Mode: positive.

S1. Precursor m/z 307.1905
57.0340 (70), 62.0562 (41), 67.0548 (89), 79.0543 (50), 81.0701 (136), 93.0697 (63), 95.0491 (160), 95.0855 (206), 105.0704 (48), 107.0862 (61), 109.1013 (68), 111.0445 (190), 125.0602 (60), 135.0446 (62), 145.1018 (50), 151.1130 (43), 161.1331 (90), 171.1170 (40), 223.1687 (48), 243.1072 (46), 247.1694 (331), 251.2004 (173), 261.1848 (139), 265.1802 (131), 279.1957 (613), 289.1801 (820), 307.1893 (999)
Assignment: Ion formula C18H27O4+; adduct and structure open. Observed at 9.0 min.
Fragment ions: m/z 57.0340 C3H5O+ | m/z 67.0548 C5H7+ | m/z 79.0543 C6H7+ | m/z 81.0701 C6H9+ | m/z 93.0697 C7H9+ | m/z 95.0491 C6H7O+ | m/z 95.0855 C7H11+ | m/z 105.0704 C8H9+ | m/z 107.0862 C8H11+ | m/z 109.1013 C8H13+ | m/z 111.0445 C6H7O2+ | m/z 125.0602 C7H9O2+ | m/z 135.0446 C8H7O2+ | m/z 145.1018 C11H13+ | m/z 161.1331 C12H17+ | m/z 171.1170 C13H15+ | m/z 223.1687 C14H23O2+ (C4H4O2 lost) | m/z 247.1694 C16H23O2+ (C2H4O2 lost) | m/z 251.2004 C16H27O2+ (C2O2 lost) | m/z 261.1848 C17H25O2+ (CH2O2 lost) | m/z 265.1802 C16H25O3+ (C2H2O lost) | m/z 279.1957 C17H27O3+ (CO lost) | m/z 289.1801 C18H25O3+ (H2O lost) | m/z 307.1893 C18H27O4+ (precursor)

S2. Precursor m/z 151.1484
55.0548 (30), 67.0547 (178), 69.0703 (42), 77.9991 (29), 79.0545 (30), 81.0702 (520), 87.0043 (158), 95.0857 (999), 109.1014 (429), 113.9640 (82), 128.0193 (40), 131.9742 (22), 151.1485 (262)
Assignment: Ion formula C11H19+; adduct and structure open. Observed at 8.7 min.
Fragment ions: m/z 67.0547 C5H7+ (C6H12 lost) | m/z 69.0703 C5H9+ (C6H10 lost) | m/z 81.0702 C6H9+ (C5H10 lost) | m/z 95.0857 C7H11+ (C4H8 lost) | m/z 109.1014 C8H13+ (C3H6 lost) | m/z 151.1485 C11H19+ (precursor)

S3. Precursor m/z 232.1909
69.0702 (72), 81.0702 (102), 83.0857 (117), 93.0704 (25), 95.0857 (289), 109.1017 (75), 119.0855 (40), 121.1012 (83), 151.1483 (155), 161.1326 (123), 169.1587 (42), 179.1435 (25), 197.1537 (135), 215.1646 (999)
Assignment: Ion formula C12H26NO3+; adduct and structure open. Observed at 8.7 min.
Fragment ions: m/z 69.0702 C5H9+ | m/z 81.0702 C6H9+ | m/z 83.0857 C6H11+ | m/z 95.0857 C7H11+ | m/z 109.1017 C8H13+ | m/z 119.0855 C9H11+ | m/z 151.1483 C11H19+ (CH7NO3 lost) | m/z 161.1326 C12H17+ (H9NO3 lost) | m/z 169.1587 C11H21O+ (CH5NO2 lost) | m/z 197.1537 C12H21O2+ (H2O + NH3 lost) | m/z 215.1646 C12H23O3+ (NH3 lost)

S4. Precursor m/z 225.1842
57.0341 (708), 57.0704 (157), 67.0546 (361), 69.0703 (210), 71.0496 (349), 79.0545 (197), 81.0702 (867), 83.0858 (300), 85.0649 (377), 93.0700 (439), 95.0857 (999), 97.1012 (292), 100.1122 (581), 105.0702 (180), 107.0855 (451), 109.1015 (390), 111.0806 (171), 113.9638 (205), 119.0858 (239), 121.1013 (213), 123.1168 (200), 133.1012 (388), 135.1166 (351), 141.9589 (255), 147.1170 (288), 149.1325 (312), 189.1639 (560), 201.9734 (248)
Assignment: Ion formula C14H25O2+; adduct and structure open. Observed at 9.0 min.
Fragment ions: m/z 57.0341 C3H5O+ | m/z 57.0704 C4H9+ | m/z 67.0546 C5H7+ | m/z 69.0703 C5H9+ | m/z 71.0496 C4H7O+ | m/z 79.0545 C6H7+ | m/z 81.0702 C6H9+ | m/z 83.0858 C6H11+ | m/z 85.0649 C5H9O+ | m/z 93.0700 C7H9+ | m/z 95.0857 C7H11+ | m/z 97.1012 C7H13+ | m/z 105.0702 C8H9+ | m/z 107.0855 C8H11+ | m/z 109.1015 C8H13+ | m/z 111.0806 C7H11O+ | m/z 119.0858 C9H11+ | m/z 123.1168 C9H15+ | m/z 135.1166 C10H15+ (C4H10O2 lost) | m/z 147.1170 C11H15+ (C3H10O2 lost) | m/z 149.1325 C11H17+ (C3H8O2 lost) | m/z 189.1639 C14H21+ (2 H2O lost)

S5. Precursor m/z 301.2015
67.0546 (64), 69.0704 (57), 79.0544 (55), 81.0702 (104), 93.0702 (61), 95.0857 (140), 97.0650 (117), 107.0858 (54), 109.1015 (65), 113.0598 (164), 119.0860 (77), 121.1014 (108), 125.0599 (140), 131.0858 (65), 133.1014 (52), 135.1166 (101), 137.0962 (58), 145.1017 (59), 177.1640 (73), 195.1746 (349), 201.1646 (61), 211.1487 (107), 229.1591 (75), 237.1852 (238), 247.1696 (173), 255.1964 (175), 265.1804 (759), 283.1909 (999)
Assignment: C16H29O5+; most likely C16H28O5 as [M+H]+. No structure assigned. Observed at 9.1 min.
Candidates for C16H28O5 [M+H]+, with the chance of each: 3-oxohexadecanedioic acid, O=C(O)CCCCCCCCCCCCC(=O)CC(=O)O (13%) | O=C(O)CCCCCCCCCCCC(=O)CCC(=O)O (in silico) (5%) | none of these (82%)
Fragment ions: m/z 67.0546 C5H7+ | m/z 69.0704 C5H9+ | m/z 79.0544 C6H7+ | m/z 81.0702 C6H9+ | m/z 93.0702 C7H9+ | m/z 95.0857 C7H11+ | m/z 97.0650 C6H9O+ | m/z 107.0858 C8H11+ | m/z 109.1015 C8H13+ | m/z 113.0598 C6H9O2+ | m/z 119.0860 C9H11+ | m/z 125.0599 C7H9O2+ | m/z 131.0858 C10H11+ | m/z 133.1014 C10H13+ | m/z 135.1166 C10H15+ | m/z 137.0962 C9H13O+ | m/z 145.1017 C11H13+ | m/z 177.1640 C13H21+ | m/z 195.1746 C13H23O+ | m/z 201.1646 C15H21+ | m/z 211.1487 C16H19+ (H10O5 lost) | m/z 229.1591 C16H21O+ (H8O4 lost) | m/z 237.1852 C15H25O2+ (CH2O2 + H2O lost) | m/z 247.1696 C16H23O2+ (3 H2O lost) | m/z 255.1964 C15H27O3+ (CH2O2 lost) | m/z 265.1804 C16H25O3+ (2 H2O lost) | m/z 283.1909 C16H27O4+ (H2O lost)

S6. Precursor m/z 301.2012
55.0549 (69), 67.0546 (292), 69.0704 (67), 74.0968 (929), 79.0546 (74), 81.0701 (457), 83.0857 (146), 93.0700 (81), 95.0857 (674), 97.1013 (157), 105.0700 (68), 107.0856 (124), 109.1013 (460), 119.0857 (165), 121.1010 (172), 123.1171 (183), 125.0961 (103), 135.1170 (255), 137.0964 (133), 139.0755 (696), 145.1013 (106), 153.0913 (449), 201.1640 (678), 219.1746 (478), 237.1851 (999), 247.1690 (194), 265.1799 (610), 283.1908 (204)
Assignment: C16H29O5+; most likely C16H28O5 as [M+H]+. No structure assigned. Observed at 8.6 min.
Candidates for C16H28O5 [M+H]+, with the chance of each: O=C(O)CCCCCCCC(=O)CCCCCCC(=O)O (in silico) (11%) | none of these (89%)
Fragment ions: m/z 55.0549 C4H7+ | m/z 67.0546 C5H7+ | m/z 69.0704 C5H9+ | m/z 79.0546 C6H7+ | m/z 81.0701 C6H9+ | m/z 83.0857 C6H11+ | m/z 93.0700 C7H9+ | m/z 95.0857 C7H11+ | m/z 97.1013 C7H13+ | m/z 105.0700 C8H9+ | m/z 107.0856 C8H11+ | m/z 109.1013 C8H13+ | m/z 119.0857 C9H11+ | m/z 123.1171 C9H15+ | m/z 125.0961 C8H13O+ | m/z 135.1170 C10H15+ | m/z 137.0964 C9H13O+ | m/z 139.0755 C8H11O2+ | m/z 145.1013 C11H13+ | m/z 153.0913 C9H13O2+ | m/z 201.1640 C15H21+ | m/z 219.1746 C15H23O+ (CH6O4 lost) | m/z 237.1851 C15H25O2+ (CH2O2 + H2O lost) | m/z 247.1690 C16H23O2+ (3 H2O lost) | m/z 265.1799 C16H25O3+ (2 H2O lost) | m/z 283.1908 C16H27O4+ (H2O lost)

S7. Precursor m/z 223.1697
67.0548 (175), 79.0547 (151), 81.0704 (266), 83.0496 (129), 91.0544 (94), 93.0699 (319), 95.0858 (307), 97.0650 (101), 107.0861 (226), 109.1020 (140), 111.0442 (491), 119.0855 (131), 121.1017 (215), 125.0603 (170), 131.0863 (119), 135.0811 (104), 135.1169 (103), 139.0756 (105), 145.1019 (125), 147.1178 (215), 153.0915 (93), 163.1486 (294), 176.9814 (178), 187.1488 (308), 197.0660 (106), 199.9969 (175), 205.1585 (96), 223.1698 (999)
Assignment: Ion formula C14H23O2+; adduct and structure open. Possibly formed in the source. Observed at 8.8 min.
Fragment ions: m/z 67.0548 C5H7+ | m/z 79.0547 C6H7+ | m/z 81.0704 C6H9+ | m/z 83.0496 C5H7O+ | m/z 91.0544 C7H7+ | m/z 93.0699 C7H9+ | m/z 95.0858 C7H11+ | m/z 97.0650 C6H9O+ | m/z 107.0861 C8H11+ | m/z 109.1020 C8H13+ | m/z 111.0442 C6H7O2+ | m/z 119.0855 C9H11+ | m/z 125.0603 C7H9O2+ (C7H14 lost) | m/z 135.0811 C9H11O+ (C5H12O lost) | m/z 135.1169 C10H15+ (C4H8O2 lost) | m/z 139.0756 C8H11O2+ (C6H12 lost) | m/z 145.1019 C11H13+ (C3H10O2 lost) | m/z 147.1178 C11H15+ (C3H8O2 lost) | m/z 153.0915 C9H13O2+ (C5H10 lost) | m/z 163.1486 C12H19+ (C2H4O2 lost) | m/z 187.1488 C14H19+ (2 H2O lost) | m/z 205.1585 C14H21O+ (H2O lost) | m/z 223.1698 C14H23O2+ (precursor)

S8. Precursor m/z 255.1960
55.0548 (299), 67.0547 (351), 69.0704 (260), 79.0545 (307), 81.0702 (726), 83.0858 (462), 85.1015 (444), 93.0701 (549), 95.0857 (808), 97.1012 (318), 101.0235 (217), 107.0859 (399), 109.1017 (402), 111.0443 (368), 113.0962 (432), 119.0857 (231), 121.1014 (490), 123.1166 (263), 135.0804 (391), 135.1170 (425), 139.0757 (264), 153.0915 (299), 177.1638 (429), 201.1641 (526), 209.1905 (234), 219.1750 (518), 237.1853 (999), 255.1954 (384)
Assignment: Level 3: related to the [M+H-H2O]+ ion of 8-hydroxy-8-(3-octyloxiran-2-yl)octanoic acid, CCCCCCCCC1OC1C(O)CCCCCCC(=O)O, with -C3H6 (-42.0470 Da). 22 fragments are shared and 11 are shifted. That gives C15H27O3+. Treat the relationship as a lead only. Observed at 9.0 min.
Fragment ions: m/z 55.0548 C4H7+ | m/z 67.0547 C5H7+ | m/z 69.0704 C5H9+ | m/z 79.0545 C6H7+ | m/z 81.0702 C6H9+ | m/z 83.0858 C6H11+ | m/z 85.1015 C6H13+ | m/z 93.0701 C7H9+ | m/z 95.0857 C7H11+ | m/z 97.1012 C7H13+ | m/z 107.0859 C8H11+ | m/z 109.1017 C8H13+ | m/z 113.0962 C7H13O+ | m/z 119.0857 C9H11+ | m/z 123.1166 C9H15+ | m/z 135.1170 C10H15+ | m/z 201.1641 C15H21+ (3 H2O lost) | m/z 209.1905 C14H25O+ (CH2O2 lost) | m/z 219.1750 C15H23O+ (2 H2O lost) | m/z 237.1853 C15H25O2+ (H2O lost) | m/z 255.1954 C15H27O3+ (precursor)

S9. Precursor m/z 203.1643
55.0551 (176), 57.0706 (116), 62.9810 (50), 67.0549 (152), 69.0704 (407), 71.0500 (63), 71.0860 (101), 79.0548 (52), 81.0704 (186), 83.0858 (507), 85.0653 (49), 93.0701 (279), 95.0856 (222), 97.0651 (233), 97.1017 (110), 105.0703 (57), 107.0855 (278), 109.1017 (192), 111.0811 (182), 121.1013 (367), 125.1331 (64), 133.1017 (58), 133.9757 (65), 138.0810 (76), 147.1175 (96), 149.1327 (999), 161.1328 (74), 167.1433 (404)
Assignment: Level 3: related to the [M+H]+ ion of 3-Hydroxydecanoic acid, CCCCCCCC(O)CC(=O)O, with +CH2 (+14.0157 Da). 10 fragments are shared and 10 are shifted. Likely C11H22O3, observed as [M+H]+. Most simply one more CH2 (methylated form or homolog), position undetermined. The formula is firmer than the structure. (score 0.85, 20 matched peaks). Observed at 8.8 min.
Fragment ions: m/z 55.0551 C4H7+ | m/z 57.0706 C4H9+ | m/z 67.0549 C5H7+ | m/z 69.0704 C5H9+ | m/z 71.0500 C4H7O+ | m/z 71.0860 C5H11+ | m/z 79.0548 C6H7+ | m/z 81.0704 C6H9+ | m/z 83.0858 C6H11+ | m/z 85.0653 C5H9O+ | m/z 93.0701 C7H9+ | m/z 95.0856 C7H11+ | m/z 97.0651 C6H9O+ | m/z 97.1017 C7H13+ | m/z 105.0703 C8H9+ (C3H14O3 lost) | m/z 107.0855 C8H11+ (C3H12O3 lost) | m/z 109.1017 C8H13+ (C3H10O3 lost) | m/z 111.0811 C7H11O+ (C4H12O2 lost) | m/z 125.1331 C9H17+ (C2H6O3 lost) | m/z 149.1327 C11H17+ (3 H2O lost) | m/z 167.1433 C11H19O+ (2 H2O lost)

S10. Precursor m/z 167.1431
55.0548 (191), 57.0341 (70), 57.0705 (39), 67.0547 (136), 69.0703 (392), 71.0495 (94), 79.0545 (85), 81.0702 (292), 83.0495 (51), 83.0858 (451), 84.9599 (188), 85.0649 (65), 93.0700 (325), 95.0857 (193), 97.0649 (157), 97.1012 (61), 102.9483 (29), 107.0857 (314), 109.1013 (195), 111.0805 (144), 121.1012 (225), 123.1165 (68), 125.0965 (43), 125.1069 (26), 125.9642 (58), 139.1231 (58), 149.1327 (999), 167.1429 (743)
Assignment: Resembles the [M+H-2H2O]+ spectrum of 12-Hydroxy lauric acid (O=C(O)CCCCCCCCCCCO, m/z 181.1587); the precursor differs by -CH2. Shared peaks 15, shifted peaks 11. Ion formula C11H19O+. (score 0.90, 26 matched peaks) Co-elutes with S9, which gives this ion as a fragment: possibly formed in the source. Observed at 8.8 min.
Fragment ions: m/z 55.0548 C4H7+ | m/z 57.0341 C3H5O+ | m/z 57.0705 C4H9+ | m/z 67.0547 C5H7+ | m/z 69.0703 C5H9+ (C6H10O lost) | m/z 71.0495 C4H7O+ (C7H12 lost) | m/z 79.0545 C6H7+ (C5H12O lost) | m/z 81.0702 C6H9+ (C5H10O lost) | m/z 83.0495 C5H7O+ (C6H12 lost) | m/z 83.0858 C6H11+ (C5H8O lost) | m/z 85.0649 C5H9O+ (C6H10 lost) | m/z 93.0700 C7H9+ (C4H10O lost) | m/z 95.0857 C7H11+ (C4H8O lost) | m/z 97.0649 C6H9O+ (C5H10 lost) | m/z 97.1012 C7H13+ (C4H6O lost) | m/z 107.0857 C8H11+ (C3H8O lost) | m/z 109.1013 C8H13+ (C3H6O lost) | m/z 111.0805 C7H11O+ (C4H8 lost) | m/z 123.1165 C9H15+ (C2H4O lost) | m/z 125.0965 C8H13O+ (C3H6 lost) | m/z 149.1327 C11H17+ (H2O lost) | m/z 167.1429 C11H19O+ (precursor)

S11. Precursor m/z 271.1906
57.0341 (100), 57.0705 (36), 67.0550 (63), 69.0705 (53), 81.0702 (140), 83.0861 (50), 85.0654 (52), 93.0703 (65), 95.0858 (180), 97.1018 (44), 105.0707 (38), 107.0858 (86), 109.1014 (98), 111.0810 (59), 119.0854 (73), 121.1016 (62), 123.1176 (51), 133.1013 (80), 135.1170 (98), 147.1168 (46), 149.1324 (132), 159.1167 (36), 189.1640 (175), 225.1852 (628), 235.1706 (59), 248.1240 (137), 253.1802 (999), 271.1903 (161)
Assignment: C15H27O4+; most likely C15H26O4 as [M+H]+. No structure assigned. Observed at 9.0 min.
Fragment ions: m/z 57.0341 C3H5O+ | m/z 67.0550 C5H7+ | m/z 69.0705 C5H9+ | m/z 81.0702 C6H9+ | m/z 83.0861 C6H11+ | m/z 85.0654 C5H9O+ | m/z 93.0703 C7H9+ | m/z 95.0858 C7H11+ | m/z 97.1018 C7H13+ | m/z 107.0858 C8H11+ | m/z 109.1014 C8H13+ | m/z 111.0810 C7H11O+ | m/z 119.0854 C9H11+ | m/z 123.1176 C9H15+ | m/z 133.1013 C10H13+ | m/z 135.1170 C10H15+ | m/z 147.1168 C11H15+ | m/z 149.1324 C11H17+ | m/z 189.1640 C14H21+ (CH6O4 lost) | m/z 225.1852 C14H25O2+ (CH2O2 lost) | m/z 253.1802 C15H25O3+ (H2O lost) | m/z 271.1903 C15H27O4+ (precursor)

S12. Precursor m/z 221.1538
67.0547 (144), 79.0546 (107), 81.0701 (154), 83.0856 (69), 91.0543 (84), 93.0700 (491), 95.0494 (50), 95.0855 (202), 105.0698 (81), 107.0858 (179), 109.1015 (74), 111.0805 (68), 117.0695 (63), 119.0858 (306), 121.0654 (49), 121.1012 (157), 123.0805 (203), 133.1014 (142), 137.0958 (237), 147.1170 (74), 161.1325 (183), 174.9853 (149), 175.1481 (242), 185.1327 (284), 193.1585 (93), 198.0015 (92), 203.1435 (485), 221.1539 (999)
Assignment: Ion formula C14H21O2+; adduct and structure open. Observed at 9.2 min.
Fragment ions: m/z 67.0547 C5H7+ | m/z 79.0546 C6H7+ | m/z 81.0701 C6H9+ | m/z 83.0856 C6H11+ | m/z 91.0543 C7H7+ | m/z 93.0700 C7H9+ | m/z 95.0494 C6H7O+ | m/z 95.0855 C7H11+ | m/z 105.0698 C8H9+ | m/z 107.0858 C8H11+ | m/z 109.1015 C8H13+ | m/z 111.0805 C7H11O+ | m/z 117.0695 C9H9+ | m/z 119.0858 C9H11+ | m/z 121.0654 C8H9O+ | m/z 123.0805 C8H11O+ (C6H10O lost) | m/z 133.1014 C10H13+ (C4H8O2 lost) | m/z 137.0958 C9H13O+ (C5H8O lost) | m/z 147.1170 C11H15+ (C3H6O2 lost) | m/z 161.1325 C12H17+ (C2H4O2 lost) | m/z 175.1481 C13H19+ (CH2O2 lost) | m/z 185.1327 C14H17+ (2 H2O lost) | m/z 193.1585 C13H21O+ (CO lost) | m/z 203.1435 C14H19O+ (H2O lost) | m/z 221.1539 C14H21O2+ (precursor)

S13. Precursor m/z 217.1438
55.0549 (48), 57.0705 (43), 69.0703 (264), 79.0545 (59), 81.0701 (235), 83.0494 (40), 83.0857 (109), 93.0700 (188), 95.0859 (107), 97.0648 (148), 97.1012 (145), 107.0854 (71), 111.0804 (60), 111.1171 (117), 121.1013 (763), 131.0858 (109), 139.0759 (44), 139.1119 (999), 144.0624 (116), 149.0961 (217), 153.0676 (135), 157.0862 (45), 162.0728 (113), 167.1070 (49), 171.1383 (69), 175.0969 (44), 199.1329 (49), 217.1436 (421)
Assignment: [M+H]+ of C11H20O4. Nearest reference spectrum 10-Methoxy-10-oxodecanoic acid, COC(=O)CCCCCCCCC(=O)O; the fit is partial, so an isomer is as likely. In shorthand, FA 10:1;O2 methyl ester. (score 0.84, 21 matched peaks). Observed at 8.5 min.
Fragment ions: m/z 55.0549 C4H7+ | m/z 57.0705 C4H9+ | m/z 69.0703 C5H9+ | m/z 79.0545 C6H7+ | m/z 81.0701 C6H9+ | m/z 83.0494 C5H7O+ | m/z 83.0857 C6H11+ | m/z 93.0700 C7H9+ | m/z 95.0859 C7H11+ | m/z 97.0648 C6H9O+ | m/z 97.1012 C7H13+ | m/z 107.0854 C8H11+ | m/z 111.1171 C8H15+ | m/z 131.0858 C10H11+ (CH10O4 lost) | m/z 139.1119 C9H15O+ (C2H6O3 lost) | m/z 149.0961 C10H13O+ (CH8O3 lost) | m/z 167.1070 C10H15O2+ (CH6O2 lost) | m/z 171.1383 C10H19O2+ (CH2O2 lost) | m/z 217.1436 C11H21O4+ (precursor)

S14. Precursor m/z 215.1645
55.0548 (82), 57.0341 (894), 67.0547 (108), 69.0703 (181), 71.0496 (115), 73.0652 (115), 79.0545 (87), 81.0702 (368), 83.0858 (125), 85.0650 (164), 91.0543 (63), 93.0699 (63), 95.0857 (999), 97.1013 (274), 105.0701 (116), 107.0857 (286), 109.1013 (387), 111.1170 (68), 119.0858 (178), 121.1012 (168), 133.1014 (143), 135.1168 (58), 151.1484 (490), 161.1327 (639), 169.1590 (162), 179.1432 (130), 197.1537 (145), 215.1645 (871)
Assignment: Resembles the [M+H]+ spectrum of 10-Hydroxydecanoic acid (O=C(O)CCCCCCCCCO, m/z 189.1485); the precursor differs by +C2H2. (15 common, 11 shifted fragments) That gives C12H22O3 ([M+H]+). Treat the relationship as a lead only. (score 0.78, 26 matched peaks). Observed at 8.8 min.
Fragment ions: m/z 55.0548 C4H7+ | m/z 57.0341 C3H5O+ | m/z 67.0547 C5H7+ | m/z 69.0703 C5H9+ | m/z 71.0496 C4H7O+ | m/z 79.0545 C6H7+ | m/z 81.0702 C6H9+ | m/z 83.0858 C6H11+ | m/z 85.0650 C5H9O+ | m/z 93.0699 C7H9+ | m/z 95.0857 C7H11+ | m/z 97.1013 C7H13+ | m/z 105.0701 C8H9+ | m/z 107.0857 C8H11+ | m/z 109.1013 C8H13+ | m/z 111.1170 C8H15+ | m/z 119.0858 C9H11+ (C3H12O3 lost) | m/z 133.1014 C10H13+ (C2H10O3 lost) | m/z 135.1168 C10H15+ (C2H8O3 lost) | m/z 161.1327 C12H17+ (3 H2O lost) | m/z 179.1432 C12H19O+ (2 H2O lost) | m/z 215.1645 C12H23O3+ (precursor)

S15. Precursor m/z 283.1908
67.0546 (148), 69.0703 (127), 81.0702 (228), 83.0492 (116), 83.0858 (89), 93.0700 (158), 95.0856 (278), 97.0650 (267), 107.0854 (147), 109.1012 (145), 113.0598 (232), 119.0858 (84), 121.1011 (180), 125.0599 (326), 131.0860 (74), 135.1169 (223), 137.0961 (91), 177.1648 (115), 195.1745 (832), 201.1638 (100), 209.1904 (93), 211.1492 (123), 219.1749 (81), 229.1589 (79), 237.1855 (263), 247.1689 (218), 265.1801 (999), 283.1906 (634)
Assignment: Ion formula C16H27O4+; adduct and structure open. Observed at 9.1 min.
Fragment ions: m/z 67.0546 C5H7+ | m/z 69.0703 C5H9+ | m/z 81.0702 C6H9+ | m/z 83.0492 C5H7O+ | m/z 83.0858 C6H11+ | m/z 93.0700 C7H9+ | m/z 95.0856 C7H11+ | m/z 97.0650 C6H9O+ | m/z 107.0854 C8H11+ | m/z 109.1012 C8H13+ | m/z 113.0598 C6H9O2+ | m/z 119.0858 C9H11+ | m/z 125.0599 C7H9O2+ | m/z 131.0860 C10H11+ | m/z 135.1169 C10H15+ | m/z 137.0961 C9H13O+ | m/z 177.1648 C13H21+ | m/z 195.1745 C13H23O+ (C3H4O3 lost) | m/z 201.1638 C15H21+ (CH6O4 lost) | m/z 209.1904 C14H25O+ (C2H2O3 lost) | m/z 211.1492 C16H19+ (H8O4 lost) | m/z 219.1749 C15H23O+ (CH2O2 + H2O lost) | m/z 229.1589 C16H21O+ (3 H2O lost) | m/z 237.1855 C15H25O2+ (CH2O2 lost) | m/z 247.1689 C16H23O2+ (2 H2O lost) | m/z 265.1801 C16H25O3+ (H2O lost) | m/z 283.1906 C16H27O4+ (precursor)

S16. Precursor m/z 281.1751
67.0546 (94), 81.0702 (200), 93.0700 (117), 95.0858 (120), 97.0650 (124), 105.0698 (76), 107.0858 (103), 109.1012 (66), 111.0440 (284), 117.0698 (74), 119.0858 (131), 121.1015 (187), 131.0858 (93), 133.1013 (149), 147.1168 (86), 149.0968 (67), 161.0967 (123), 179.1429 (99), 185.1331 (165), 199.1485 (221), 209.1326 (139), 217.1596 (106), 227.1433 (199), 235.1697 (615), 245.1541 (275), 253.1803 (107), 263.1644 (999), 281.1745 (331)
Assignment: Ion formula C16H25O4+; adduct and structure open. Observed at 8.7 min.
Fragment ions: m/z 67.0546 C5H7+ | m/z 81.0702 C6H9+ | m/z 93.0700 C7H9+ | m/z 95.0858 C7H11+ | m/z 97.0650 C6H9O+ | m/z 105.0698 C8H9+ | m/z 107.0858 C8H11+ | m/z 109.1012 C8H13+ | m/z 111.0440 C6H7O2+ | m/z 117.0698 C9H9+ | m/z 119.0858 C9H11+ | m/z 131.0858 C10H11+ | m/z 133.1013 C10H13+ | m/z 147.1168 C11H15+ | m/z 149.0968 C10H13O+ | m/z 161.0967 C11H13O+ | m/z 179.1429 C12H19O+ | m/z 185.1331 C14H17+ (C2H8O4 lost) | m/z 199.1485 C15H19+ (CH6O4 lost) | m/z 209.1326 C16H17+ (H8O4 lost) | m/z 217.1596 C15H21O+ (CH2O2 + H2O lost) | m/z 227.1433 C16H19O+ (3 H2O lost) | m/z 235.1697 C15H23O2+ (CH2O2 lost) | m/z 245.1541 C16H21O2+ (2 H2O lost) | m/z 253.1803 C15H25O3+ (CO lost) | m/z 263.1644 C16H23O3+ (H2O lost) | m/z 281.1745 C16H25O4+ (precursor)

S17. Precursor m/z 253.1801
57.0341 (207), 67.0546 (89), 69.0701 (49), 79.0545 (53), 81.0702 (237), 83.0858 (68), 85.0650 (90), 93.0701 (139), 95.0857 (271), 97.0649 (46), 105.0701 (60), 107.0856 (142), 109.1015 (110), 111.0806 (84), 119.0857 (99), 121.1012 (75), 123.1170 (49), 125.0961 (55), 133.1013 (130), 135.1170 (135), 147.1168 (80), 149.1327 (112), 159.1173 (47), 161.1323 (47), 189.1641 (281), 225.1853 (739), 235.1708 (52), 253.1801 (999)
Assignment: Ion formula C15H25O3+; adduct and structure open. Co-elutes with S11, which gives this ion as a fragment: possibly formed in the source. Observed at 9.0 min.
Fragment ions: m/z 57.0341 C3H5O+ | m/z 67.0546 C5H7+ | m/z 69.0701 C5H9+ | m/z 79.0545 C6H7+ | m/z 81.0702 C6H9+ | m/z 83.0858 C6H11+ | m/z 85.0650 C5H9O+ | m/z 93.0701 C7H9+ | m/z 95.0857 C7H11+ | m/z 97.0649 C6H9O+ | m/z 105.0701 C8H9+ | m/z 107.0856 C8H11+ | m/z 109.1015 C8H13+ | m/z 111.0806 C7H11O+ | m/z 119.0857 C9H11+ | m/z 123.1170 C9H15+ | m/z 125.0961 C8H13O+ | m/z 133.1013 C10H13+ | m/z 135.1170 C10H15+ | m/z 147.1168 C11H15+ | m/z 149.1327 C11H17+ | m/z 159.1173 C12H15+ (C3H10O3 lost) | m/z 161.1323 C12H17+ (C3H8O3 lost) | m/z 189.1641 C14H21+ (CH2O2 + H2O lost) | m/z 225.1853 C14H25O2+ (CO lost) | m/z 253.1801 C15H25O3+ (precursor)

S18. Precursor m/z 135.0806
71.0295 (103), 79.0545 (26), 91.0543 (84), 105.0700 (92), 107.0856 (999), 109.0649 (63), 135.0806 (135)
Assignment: Ion formula C9H11O+; adduct and structure open. Observed at 8.4 min.
Fragment ions: m/z 91.0543 C7H7+ (C2H4O lost) | m/z 105.0700 C8H9+ (CH2O lost) | m/z 107.0856 C8H11+ (CO lost) | m/z 109.0649 C7H9O+ (C2H2 lost) | m/z 135.0806 C9H11O+ (precursor)

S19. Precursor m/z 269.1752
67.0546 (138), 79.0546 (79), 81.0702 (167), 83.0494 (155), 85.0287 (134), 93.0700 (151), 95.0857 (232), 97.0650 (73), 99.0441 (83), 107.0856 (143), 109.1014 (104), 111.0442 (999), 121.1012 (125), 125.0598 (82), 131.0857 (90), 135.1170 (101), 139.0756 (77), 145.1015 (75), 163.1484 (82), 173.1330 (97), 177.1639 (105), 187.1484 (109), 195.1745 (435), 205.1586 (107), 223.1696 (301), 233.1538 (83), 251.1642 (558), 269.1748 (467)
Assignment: Ion formula C15H25O4+; adduct and structure open. Observed at 8.8 min.
Fragment ions: m/z 67.0546 C5H7+ | m/z 79.0546 C6H7+ | m/z 81.0702 C6H9+ | m/z 83.0494 C5H7O+ | m/z 85.0287 C4H5O2+ | m/z 93.0700 C7H9+ | m/z 95.0857 C7H11+ | m/z 97.0650 C6H9O+ | m/z 99.0441 C5H7O2+ | m/z 107.0856 C8H11+ | m/z 109.1014 C8H13+ | m/z 111.0442 C6H7O2+ | m/z 125.0598 C7H9O2+ | m/z 131.0857 C10H11+ | m/z 135.1170 C10H15+ | m/z 139.0756 C8H11O2+ | m/z 145.1015 C11H13+ | m/z 163.1484 C12H19+ | m/z 173.1330 C13H17+ (C2H8O4 lost) | m/z 177.1639 C13H21+ (C2H4O4 lost) | m/z 187.1484 C14H19+ (CH6O4 lost) | m/z 195.1745 C13H23O+ (C2H2O3 lost) | m/z 205.1586 C14H21O+ (CH2O2 + H2O lost) | m/z 223.1696 C14H23O2+ (CH2O2 lost) | m/z 233.1538 C15H21O2+ (2 H2O lost) | m/z 251.1642 C15H23O3+ (H2O lost) | m/z 269.1748 C15H25O4+ (precursor)

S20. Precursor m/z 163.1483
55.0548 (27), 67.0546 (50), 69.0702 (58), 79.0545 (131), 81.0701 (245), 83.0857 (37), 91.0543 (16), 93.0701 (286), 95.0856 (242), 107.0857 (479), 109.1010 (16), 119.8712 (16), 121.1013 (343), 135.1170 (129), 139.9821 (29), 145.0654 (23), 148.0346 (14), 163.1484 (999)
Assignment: Ion formula C12H19+; adduct and structure open. Observed at 8.7 min.
Fragment ions: m/z 55.0548 C4H7+ | m/z 67.0546 C5H7+ (C7H12 lost) | m/z 69.0702 C5H9+ (C7H10 lost) | m/z 79.0545 C6H7+ (C6H12 lost) | m/z 81.0701 C6H9+ (C6H10 lost) | m/z 83.0857 C6H11+ (C6H8 lost) | m/z 93.0701 C7H9+ (C5H10 lost) | m/z 95.0856 C7H11+ (C5H8 lost) | m/z 107.0857 C8H11+ (C4H8 lost) | m/z 135.1170 C10H15+ (C2H4 lost) | m/z 163.1484 C12H19+ (precursor)

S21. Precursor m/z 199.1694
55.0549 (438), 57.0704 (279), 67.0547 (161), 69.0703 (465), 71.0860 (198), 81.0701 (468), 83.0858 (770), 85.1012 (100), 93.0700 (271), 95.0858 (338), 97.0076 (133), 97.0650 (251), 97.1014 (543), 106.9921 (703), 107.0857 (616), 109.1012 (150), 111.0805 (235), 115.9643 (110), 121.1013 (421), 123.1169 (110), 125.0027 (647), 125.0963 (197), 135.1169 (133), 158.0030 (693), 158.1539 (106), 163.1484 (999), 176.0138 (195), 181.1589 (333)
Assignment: Ion formula C12H23O2+; adduct and structure open. Observed at 8.7 min.
Fragment ions: m/z 55.0549 C4H7+ | m/z 57.0704 C4H9+ | m/z 67.0547 C5H7+ | m/z 69.0703 C5H9+ | m/z 71.0860 C5H11+ | m/z 81.0701 C6H9+ | m/z 83.0858 C6H11+ | m/z 85.1012 C6H13+ | m/z 93.0700 C7H9+ | m/z 95.0858 C7H11+ | m/z 97.0650 C6H9O+ | m/z 97.1014 C7H13+ | m/z 107.0857 C8H11+ (C4H12O2 lost) | m/z 109.1012 C8H13+ (C4H10O2 lost) | m/z 111.0805 C7H11O+ (C5H12O lost) | m/z 123.1169 C9H15+ (C3H8O2 lost) | m/z 125.0963 C8H13O+ (C4H10O lost) | m/z 135.1169 C10H15+ (C2H8O2 lost) | m/z 163.1484 C12H19+ (2 H2O lost) | m/z 181.1589 C12H21O+ (H2O lost)

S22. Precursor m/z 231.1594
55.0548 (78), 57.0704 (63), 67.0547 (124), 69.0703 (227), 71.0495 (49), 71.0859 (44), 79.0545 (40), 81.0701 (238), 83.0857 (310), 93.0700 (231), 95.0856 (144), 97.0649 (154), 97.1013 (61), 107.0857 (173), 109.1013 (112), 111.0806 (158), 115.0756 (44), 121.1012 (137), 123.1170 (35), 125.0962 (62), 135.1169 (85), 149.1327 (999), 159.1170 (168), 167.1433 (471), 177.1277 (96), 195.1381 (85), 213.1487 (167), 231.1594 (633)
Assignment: C12H23O4+; most likely C12H22O4 as [M+H]+. No structure assigned. Observed at 8.5 min.
Candidates for C12H22O4 [M+H]+, with the chance of each: Dodecanedioic acid, O=C(O)CCCCCCCCCCC(=O)O (39%) | none of these (61%)
Fragment ions: m/z 55.0548 C4H7+ | m/z 57.0704 C4H9+ | m/z 67.0547 C5H7+ | m/z 69.0703 C5H9+ | m/z 71.0495 C4H7O+ | m/z 71.0859 C5H11+ | m/z 79.0545 C6H7+ | m/z 81.0701 C6H9+ | m/z 83.0857 C6H11+ | m/z 93.0700 C7H9+ | m/z 95.0856 C7H11+ | m/z 97.0649 C6H9O+ | m/z 97.1013 C7H13+ | m/z 107.0857 C8H11+ | m/z 109.1013 C8H13+ | m/z 111.0806 C7H11O+ | m/z 115.0756 C6H11O2+ | m/z 125.0962 C8H13O+ | m/z 135.1169 C10H15+ (C2H8O4 lost) | m/z 149.1327 C11H17+ (CH6O4 lost) | m/z 159.1170 C12H15+ (H8O4 lost) | m/z 167.1433 C11H19O+ (CH2O2 + H2O lost) | m/z 177.1277 C12H17O+ (3 H2O lost) | m/z 195.1381 C12H19O2+ (2 H2O lost) | m/z 213.1487 C12H21O3+ (H2O lost) | m/z 231.1594 C12H23O4+ (precursor)

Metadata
MS platform: Q Exactive
Run type: blank
Method: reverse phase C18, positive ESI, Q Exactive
Dataset: Burger ingredients common human diet
